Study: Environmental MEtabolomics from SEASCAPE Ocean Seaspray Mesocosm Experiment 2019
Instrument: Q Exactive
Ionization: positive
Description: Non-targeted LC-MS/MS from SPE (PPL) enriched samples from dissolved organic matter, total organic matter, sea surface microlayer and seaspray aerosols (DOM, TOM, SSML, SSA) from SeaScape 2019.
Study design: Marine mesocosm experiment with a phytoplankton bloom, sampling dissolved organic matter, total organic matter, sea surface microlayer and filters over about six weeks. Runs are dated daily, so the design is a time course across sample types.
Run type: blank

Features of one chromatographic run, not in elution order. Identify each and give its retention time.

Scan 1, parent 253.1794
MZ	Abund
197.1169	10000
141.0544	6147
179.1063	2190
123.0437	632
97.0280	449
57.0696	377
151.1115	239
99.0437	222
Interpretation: Likely formula C15H24O3 ([M+H]+, ion C15H25O3+). Estimated probability 0.95. Observed at 1020 s.
Structure candidates for C15H24O3 [M+H]+, most likely first: 5,7-ditert-butyl-8-oxabicyclo[3.2.1]octane-3,6-dione, CC(C)(C)C1C(=O)C2(C(C)(C)C)CC(=O)CC1O2: 9% | CC(C)(C)CC(=O)C=CC=CC(=O)OC(C)(C)C (in silico): 4% | something else: 87%
Peaks: 197.1169: C11H17O3+ loss of C4H8 | 179.1063: C11H15O2+ loss of C4H10O | 141.0544: C7H9O3+ | 123.0437: C7H7O2+ | 97.0280: C5H5O2+

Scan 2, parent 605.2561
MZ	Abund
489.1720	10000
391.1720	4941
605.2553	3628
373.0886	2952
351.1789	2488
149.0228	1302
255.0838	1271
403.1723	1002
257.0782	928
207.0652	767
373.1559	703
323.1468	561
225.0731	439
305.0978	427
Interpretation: Likely formula C29H42O12 ([M+Na]+, ion C29H42NaO12+). Estimated probability 0.94. Observed at 980 s.
Peaks: 605.2553: C29H42NaO12+ (precursor) | 489.1720: C23H30NaO10+ | 403.1723: C20H28NaO7+ | 391.1720: C19H28NaO7+ | 373.0886: C17H18NaO8+ | 351.1789: C19H27O6+ | 323.1468: C15H24NaO6+ | 305.0978: C14H18NaO6+ | 257.0782: C13H14NaO4+ | 255.0838: C10H16NaO6+ | 225.0731: C9H14NaO5+ | 207.0652: C11H11O4+ | 149.0228: C8H5O3+

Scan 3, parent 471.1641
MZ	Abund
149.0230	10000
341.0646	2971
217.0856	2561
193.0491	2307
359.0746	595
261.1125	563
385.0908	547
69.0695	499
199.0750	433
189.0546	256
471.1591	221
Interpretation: Precursor ion composition C25H27O9+; no structure assigned. Observed at 1031 s.
Peaks: 471.1591: C25H27O9+ (precursor) | 385.0908: C20H17O8+ loss of C5H10O | 359.0746: C18H15O8+ | 341.0646: C18H13O7+ | 261.1125: C15H17O4+ | 217.0856: C13H13O3+ | 199.0750: C13H11O2+ | 193.0491: C10H9O4+ | 149.0230: C8H5O3+ | 69.0695: C5H9+

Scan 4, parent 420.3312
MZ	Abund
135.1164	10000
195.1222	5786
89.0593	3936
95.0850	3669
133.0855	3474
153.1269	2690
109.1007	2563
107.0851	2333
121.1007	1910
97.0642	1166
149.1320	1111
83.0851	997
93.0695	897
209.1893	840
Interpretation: Likely formula C22H42O6 ([M+NH4]+, ion C22H46NO6+). Estimated probability 0.91. Observed at 997 s.
Peaks: 209.1893: C14H25O+ | 195.1222: C8H19O5+ | 153.1269: C10H17O+ | 149.1320: C11H17+ | 135.1164: C10H15+ | 121.1007: C9H13+ | 109.1007: C8H13+ | 107.0851: C8H11+ | 97.0642: C6H9O+ | 95.0850: C7H11+ | 93.0695: C7H9+ | 83.0851: C6H11+

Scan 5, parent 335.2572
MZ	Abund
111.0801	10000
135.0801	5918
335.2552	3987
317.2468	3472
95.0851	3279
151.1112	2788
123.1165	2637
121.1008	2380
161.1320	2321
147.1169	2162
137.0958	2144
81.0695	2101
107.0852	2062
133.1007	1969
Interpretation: Likely formula C21H34O3 ([M+H]+, ion C21H35O3+). Estimated probability 0.92. Observed at 1067 s.
Peaks: 335.2552: C21H35O3+ (precursor) | 317.2468: C21H33O2+ loss of H2O | 161.1320: C12H17+ | 151.1112: C10H15O+ | 147.1169: C11H15+ | 137.0958: C9H13O+ | 135.0801: C9H11O+ | 133.1007: C10H13+ | 123.1165: C9H15+ | 121.1008: C9H13+ | 111.0801: C7H11O+ | 107.0852: C8H11+ | 95.0851: C7H11+ | 81.0695: C6H9+

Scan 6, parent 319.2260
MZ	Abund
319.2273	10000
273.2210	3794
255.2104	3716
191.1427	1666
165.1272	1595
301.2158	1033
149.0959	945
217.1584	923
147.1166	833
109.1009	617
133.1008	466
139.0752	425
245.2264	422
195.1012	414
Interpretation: Likely formula C20H30O3 ([M+H]+, ion C20H31O3+). Class: Prenol lipids. Estimated probability 0.95. Observed at 1115 s.
Peaks: 319.2273: C20H31O3+ (precursor) | 301.2158: C20H29O2+ loss of H2O | 273.2210: C19H29O+ loss of CH2O2 | 255.2104: C19H27+ loss of CH2O2 + H2O | 245.2264: C18H29+ loss of C2H2O3 | 217.1584: C15H21O+ | 195.1012: C11H15O3+ | 191.1427: C13H19O+ | 165.1272: C11H17O+ | 149.0959: C10H13O+ | 147.1166: C11H15+ | 139.0752: C8H11O2+ | 133.1008: C10H13+ | 109.1009: C8H13+

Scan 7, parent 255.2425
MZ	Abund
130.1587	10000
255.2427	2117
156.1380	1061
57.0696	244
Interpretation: Likely formula C15H30N2O ([M+H]+, ion C15H31N2O+). Class: Organic carbonic acids and derivatives. Estimated probability 0.99. Observed at 1107 s.
Structure candidates for C15H30N2O [M+H]+, most likely first: 1,1-dibutyl-3-cyclohexylurea, CCCCN(CCCC)C(=O)NC1CCCCC1: 32% | 3-cyclohexyl-1,1-bis(2-methylpropyl)urea, CC(C)CN(CC(C)C)C(=O)NC1CCCCC1: 17% | something else: 51%
Peaks: 255.2427: C15H31N2O+ (precursor) | 156.1380: C9H18NO+ loss of C6H13N | 130.1587: C8H20N+

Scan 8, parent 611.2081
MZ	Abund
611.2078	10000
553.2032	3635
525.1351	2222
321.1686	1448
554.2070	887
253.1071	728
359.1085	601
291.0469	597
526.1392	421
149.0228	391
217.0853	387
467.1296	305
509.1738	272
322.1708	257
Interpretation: Likely formula C30H36O12 ([M+Na]+, ion C30H36NaO12+). Estimated probability 0.91. Observed at 1047 s.
Peaks: 611.2078: C30H36NaO12+ (precursor) | 553.2032: C28H34NaO10+ loss of C2H2O2 | 525.1351: C25H26NaO11+ loss of C5H10O | 467.1296: C23H24NaO9+ | 359.1085: C17H20NaO7+ | 321.1686: C18H25O5+ | 291.0469: C12H12NaO7+ | 253.1071: C13H17O5+ | 217.0853: C13H13O3+ | 149.0228: C8H5O3+

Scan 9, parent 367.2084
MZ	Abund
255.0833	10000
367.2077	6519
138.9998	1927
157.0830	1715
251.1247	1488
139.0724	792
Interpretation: Likely formula C18H32O6 ([M+Na]+, ion C18H32NaO6+). Estimated probability 1.00. Observed at 1097 s.
Peaks: 367.2077: C18H32NaO6+ (precursor) | 255.0833: C10H16NaO6+ | 251.1247: C12H20NaO4+ | 157.0830: C6H14NaO3+ | 139.0724: C6H12NaO2+ | 138.9998: C4H4NaO4+

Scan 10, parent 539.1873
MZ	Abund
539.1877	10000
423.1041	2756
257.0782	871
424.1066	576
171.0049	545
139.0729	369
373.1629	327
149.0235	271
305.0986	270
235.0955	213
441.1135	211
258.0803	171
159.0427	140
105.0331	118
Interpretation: Likely formula C27H32O10 ([M+Na]+, ion C27H32NaO10+). Class: Benzene and substituted derivatives. Estimated probability 0.96. Observed at 1014 s.
Peaks: 539.1877: C27H32NaO10+ (precursor) | 441.1135: C21H22NaO9+ loss of C6H10O | 423.1041: C21H20NaO8+ | 373.1629: C21H25O6+ | 305.0986: C14H18NaO6+ | 257.0782: C13H14NaO4+ | 235.0955: C13H15O4+ | 159.0427: C10H7O2+ | 149.0235: C8H5O3+ | 139.0729: C6H12NaO2+ | 105.0331: C7H5O+

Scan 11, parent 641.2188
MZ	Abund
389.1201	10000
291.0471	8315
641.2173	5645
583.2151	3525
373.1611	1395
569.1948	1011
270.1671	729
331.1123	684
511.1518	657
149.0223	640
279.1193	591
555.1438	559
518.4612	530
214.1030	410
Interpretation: Likely formula C31H38O13 ([M+Na]+, ion C31H38NaO13+). Estimated probability 0.94. Observed at 1010 s.
Peaks: 641.2173: C31H38NaO13+ (precursor) | 555.1438: C26H28NaO12+ loss of C5H10O | 389.1201: C18H22NaO8+ | 373.1611: C19H26NaO6+ | 291.0471: C12H12NaO7+ | 279.1193: C13H20NaO5+ | 149.0223: C8H5O3+

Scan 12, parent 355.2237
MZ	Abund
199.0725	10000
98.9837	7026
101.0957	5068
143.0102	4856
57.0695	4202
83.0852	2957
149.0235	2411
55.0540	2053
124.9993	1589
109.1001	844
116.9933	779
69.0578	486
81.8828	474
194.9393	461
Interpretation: Likely formula C16H35O6P ([M+H]+, ion C16H36O6P+). Estimated probability 0.94. Observed at 1119 s.
Structure candidates for C16H35O6P [M+H]+, most likely first: CCCCOCCOP(=O)(OCCCC)OCCOCCCC (in silico): 22% | something else: 78%
Peaks: 199.0725: C6H16O5P+ | 143.0102: C2H8O5P+ | 124.9993: C2H6O4P+ | 109.1001: C8H13+ | 101.0957: C6H13O+ | 98.9837: H4O4P+ | 83.0852: C6H11+ | 57.0695: C4H9+ | 55.0540: C4H7+

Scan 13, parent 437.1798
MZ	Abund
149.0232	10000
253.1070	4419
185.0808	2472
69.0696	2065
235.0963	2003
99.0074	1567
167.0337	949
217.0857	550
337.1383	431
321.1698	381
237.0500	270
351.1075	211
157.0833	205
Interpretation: Composition C22H29O9+; not identified further. Estimated probability 0.94. Observed at 947 s.
Structure candidates for C22H28O9 [M+H]+, most likely first: CC(C)(CO)COC(=O)c1ccc(C(=O)OCC(C)(C)COC(=O)C=CC(=O)O)cc1 (in silico): 13% | something else: 87%
Peaks: 253.1070: C13H17O5+ | 235.0963: C13H15O4+ | 217.0857: C13H13O3+ | 185.0808: C9H13O4+ | 167.0337: C8H7O4+ | 149.0232: C8H5O3+ | 99.0074: C4H3O3+ | 69.0696: C5H9+

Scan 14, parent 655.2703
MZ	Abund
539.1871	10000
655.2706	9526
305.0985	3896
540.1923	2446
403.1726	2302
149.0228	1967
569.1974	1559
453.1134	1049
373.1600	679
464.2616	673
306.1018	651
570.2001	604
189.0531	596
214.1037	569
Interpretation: Likely formula C33H44O12 ([M+Na]+, ion C33H44NaO12+). Estimated probability 0.92. Observed at 1062 s.
Peaks: 655.2706: C33H44NaO12+ (precursor) | 569.1974: C28H34NaO11+ loss of C5H10O | 539.1871: C27H32NaO10+ | 453.1134: C22H22NaO9+ | 373.1600: C19H26NaO6+ | 305.0985: C14H18NaO6+ | 149.0228: C8H5O3+

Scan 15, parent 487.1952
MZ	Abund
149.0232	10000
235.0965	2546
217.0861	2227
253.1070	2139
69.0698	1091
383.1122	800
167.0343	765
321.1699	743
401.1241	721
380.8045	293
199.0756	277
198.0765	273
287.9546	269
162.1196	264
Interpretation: Composition C26H31O9+; not identified further. Estimated probability 0.94. Observed at 1040 s.
Peaks: 383.1122: C21H19O7+ | 321.1699: C18H25O5+ | 253.1070: C13H17O5+ | 235.0965: C13H15O4+ | 217.0861: C13H13O3+ | 167.0343: C8H7O4+ | 149.0232: C8H5O3+ | 69.0698: C5H9+

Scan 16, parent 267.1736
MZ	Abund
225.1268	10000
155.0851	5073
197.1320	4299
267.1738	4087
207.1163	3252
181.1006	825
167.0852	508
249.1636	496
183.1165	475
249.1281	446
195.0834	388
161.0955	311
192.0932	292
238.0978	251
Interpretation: Composition C19H23O+; not identified further. Estimated probability 1.00. Observed at 1059 s.
Peaks: 267.1738: C19H23O+ (precursor) | 249.1636: C19H21+ loss of H2O | 225.1268: C16H17O+ loss of C3H6 | 207.1163: C16H15+ loss of C3H8O | 197.1320: C15H17+ loss of C4H6O | 183.1165: C14H15+ loss of C5H8O | 181.1006: C14H13+ loss of C5H10O | 167.0852: C13H11+ | 155.0851: C12H11+

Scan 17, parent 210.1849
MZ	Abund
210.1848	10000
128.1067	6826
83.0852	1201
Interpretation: Likely formula C13H23NO ([M+H]+, ion C13H24NO+). Estimated probability 0.97. Observed at 974 s.
Structure candidates for C13H23NO [M+H]+, most likely first: N,N-dicyclohexylformamide, O=CN(C1CCCCC1)C1CCCCC1: 40% | N-cyclohexylcyclohexanecarboxamide, O=C(NC1CCCCC1)C1CCCCC1: 7% | something else: 53%
Peaks: 210.1848: C13H24NO+ (precursor) | 128.1067: C7H14NO+ loss of C6H10 | 83.0852: C6H11+

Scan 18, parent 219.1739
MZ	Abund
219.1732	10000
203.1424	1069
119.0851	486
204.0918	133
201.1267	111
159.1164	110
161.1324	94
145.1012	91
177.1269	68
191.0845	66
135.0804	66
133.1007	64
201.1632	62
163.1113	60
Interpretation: Composition C15H23O+; not identified further. Estimated probability 1.00. Observed at 1033 s.
Peaks: 219.1732: C15H23O+ (precursor) | 203.1424: C14H19O+ loss of CH4 | 201.1632: C15H21+ loss of H2O | 177.1269: C12H17O+ loss of C3H6 | 163.1113: C11H15O+ loss of C4H8 | 161.1324: C12H17+ loss of C3H6O | 159.1164: C12H15+ loss of C3H8O | 145.1012: C11H13+ loss of C4H10O | 135.0804: C9H11O+ loss of C6H12 | 133.1007: C10H13+ loss of C5H10O | 119.0851: C9H11+

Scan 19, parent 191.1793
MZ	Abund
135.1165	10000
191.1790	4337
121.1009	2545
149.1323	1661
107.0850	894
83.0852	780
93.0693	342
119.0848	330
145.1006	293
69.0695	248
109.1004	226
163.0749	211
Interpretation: Composition C14H23+; not identified further. Estimated probability 1.00. Observed at 980 s.
Peaks: 191.1790: C14H23+ (precursor) | 149.1323: C11H17+ loss of C3H6 | 135.1165: C10H15+ loss of C4H8 | 121.1009: C9H13+ loss of C5H10 | 107.0850: C8H11+ loss of C6H12 | 83.0852: C6H11+

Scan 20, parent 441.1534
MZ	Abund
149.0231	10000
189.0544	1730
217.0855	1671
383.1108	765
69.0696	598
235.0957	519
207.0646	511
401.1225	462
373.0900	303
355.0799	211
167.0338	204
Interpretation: Composition C24H25O8+; not identified further. Estimated probability 0.94. Observed at 942 s.
Peaks: 401.1225: C21H21O8+ loss of C3H4 | 383.1108: C21H19O7+ loss of C3H6O | 235.0957: C13H15O4+ | 217.0855: C13H13O3+ | 207.0646: C11H11O4+ | 189.0544: C11H9O3+ | 149.0231: C8H5O3+ | 69.0696: C5H9+

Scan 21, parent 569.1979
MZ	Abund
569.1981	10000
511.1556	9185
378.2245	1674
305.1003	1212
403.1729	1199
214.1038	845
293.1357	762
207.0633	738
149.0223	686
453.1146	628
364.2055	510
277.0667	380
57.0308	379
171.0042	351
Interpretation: Likely formula C28H34O11 ([M+Na]+, ion C28H34NaO11+). Estimated probability 0.91. Observed at 956 s.
Peaks: 569.1981: C28H34NaO11+ (precursor) | 511.1556: C25H28NaO10+ loss of C3H6O | 453.1146: C22H22NaO9+ | 305.1003: C16H17O6+ | 293.1357: C14H22NaO5+ | 277.0667: C12H14NaO6+ | 207.0633: C9H12NaO4+ | 149.0223: C8H5O3+

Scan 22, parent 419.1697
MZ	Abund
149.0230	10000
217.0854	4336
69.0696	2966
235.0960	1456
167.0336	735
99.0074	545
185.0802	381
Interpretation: Best ion formula, uncertain: C22H27O8+. Estimated probability 0.66. Observed at 949 s.
Peaks: 235.0960: C13H15O4+ | 217.0854: C13H13O3+ | 167.0336: C8H7O4+ | 149.0230: C8H5O3+ | 99.0074: C4H3O3+ | 69.0696: C5H9+

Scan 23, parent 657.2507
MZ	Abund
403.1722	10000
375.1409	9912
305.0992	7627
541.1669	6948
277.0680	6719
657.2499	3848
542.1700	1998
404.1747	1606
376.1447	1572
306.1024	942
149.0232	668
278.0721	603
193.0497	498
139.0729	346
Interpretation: Likely formula C32H42O13 ([M+Na]+, ion C32H42NaO13+). Estimated probability 0.95. Observed at 969 s.
Peaks: 657.2499: C32H42NaO13+ (precursor) | 541.1669: C26H30NaO11+ | 403.1722: C20H28NaO7+ | 375.1409: C18H24NaO7+ | 305.0992: C14H18NaO6+ | 277.0680: C12H14NaO6+ | 193.0497: C10H9O4+ | 149.0232: C8H5O3+

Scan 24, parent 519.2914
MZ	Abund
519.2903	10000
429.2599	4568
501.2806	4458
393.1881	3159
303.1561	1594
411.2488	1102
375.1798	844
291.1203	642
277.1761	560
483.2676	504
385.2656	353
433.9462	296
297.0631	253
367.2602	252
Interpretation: Likely formula C27H44O8 ([M+Na]+, ion C27H44NaO8+). Estimated probability 0.96. Observed at 1104 s.
Peaks: 519.2903: C27H44NaO8+ (precursor) | 501.2806: C27H42NaO7+ loss of H2O | 429.2599: C24H38NaO5+ loss of C3H6O3 | 411.2488: C24H36NaO4+ | 393.1881: C19H30NaO7+ | 367.2602: C23H36NaO2+ | 303.1561: C16H24NaO4+ | 291.1203: C14H20NaO5+ | 277.1761: C15H26NaO3+

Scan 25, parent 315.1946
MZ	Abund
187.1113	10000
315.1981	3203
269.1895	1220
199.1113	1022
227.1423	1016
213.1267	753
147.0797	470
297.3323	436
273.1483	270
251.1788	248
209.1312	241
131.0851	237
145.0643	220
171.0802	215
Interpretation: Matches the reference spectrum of 1,4a-dimethyl-9-oxo-7-propan-2-yl-3,4,10,10a-tetrahydro-2H-phenanthrene-1-carboxylic acid. Formula C20H26O3, ion [M+H]+, structure c12cc(C(C)C)ccc1C1(C)CCCC(C)(C(=O)O)C1CC2=O. Regioisomers cannot be ruled out by MS2. Observed at 1082 s.
Peaks: 315.1981: C20H27O3+ (precursor) | 273.1483: C17H21O3+ loss of C3H6 | 269.1895: C19H25O+ loss of CH2O2 | 251.1788: C19H23+ loss of CH2O2 + H2O | 227.1423: C16H19O+ loss of C4H8O2 | 213.1267: C15H17O+ | 209.1312: C16H17+ | 199.1113: C14H15O+ | 187.1113: C13H15O+ | 171.0802: C12H11O+ | 147.0797: C10H11O+ | 145.0643: C10H9O+ | 131.0851: C10H11+
